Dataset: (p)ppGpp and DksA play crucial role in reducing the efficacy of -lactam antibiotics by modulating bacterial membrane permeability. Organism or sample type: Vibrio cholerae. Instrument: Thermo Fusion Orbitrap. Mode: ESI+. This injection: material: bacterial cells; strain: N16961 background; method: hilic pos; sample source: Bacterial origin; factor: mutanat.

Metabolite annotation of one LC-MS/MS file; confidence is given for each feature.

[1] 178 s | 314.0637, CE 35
52.9103:38
70.0655:1000 C4H8N+
72.0810:156 C4H10N+
87.0446:82 C4H7O2+
89.0600:153 C4H9O2+
103.0395:225 C4H7O3+
113.8468:40
133.0863:52 C6H13O3+
169.1341:246
179.1318:42
197.1289:115
215.1396:193
314.0644:80 C11H17KNO7+ (precursor)
-> The ion is C11H17KNO7+. This ion alone may not settle the call.

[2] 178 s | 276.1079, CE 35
57.0703:184 C4H9+
58.0736:25
59.0496:396 C3H7O+
60.0447:49 C2H6NO+
69.0338:29
71.0860:202 C5H11+
72.0811:53 C4H10N+
80.0498:22
81.0338:43 C5H5O+
84.0448:77 C4H6NO+
85.1017:122 C6H13+
86.0969:67 C5H12N+
96.0449:173 C5H6NO+
97.0287:53 C5H5O2+
98.0606:95 C5H8NO+
101.0600:30
109.0289:74 C6H5O2+
114.0917:29
126.0556:171 C6H8NO2+
138.0556:1000 C7H8NO2+
144.0662:180 C6H10NO3+
159.1133:58
168.0663:68 C8H10NO3+
173.1292:104
186.0768:53 C8H12NO4+ (C3H6O3 lost)
-> The ion is C11H18NO7+. Likely class: Organooxygen compounds.

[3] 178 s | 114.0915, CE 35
55.0180:29 C3H3O+ (C3H9N lost)
55.0545:52 C4H7+ (C2H5NO lost)
59.9941:13
67.0545:20 C5H7+ (CH5NO lost)
68.0498:15 C4H6N+ (C2H6O lost)
69.0703:107 C5H9+ (CH3NO lost)
72.0446:12 C3H6NO+ (C3H6 lost)
72.0811:19 C4H10N+ (C2H2O lost)
79.0547:128 C6H7+ (H2O + NH3 lost)
88.9420:13
96.0812:60 C6H10N+ (H2O lost)
97.0652:28 C6H9O+ (NH3 lost)
114.0919:1000 C6H12NO+ (precursor)
-> The ion is C6H12NO+.
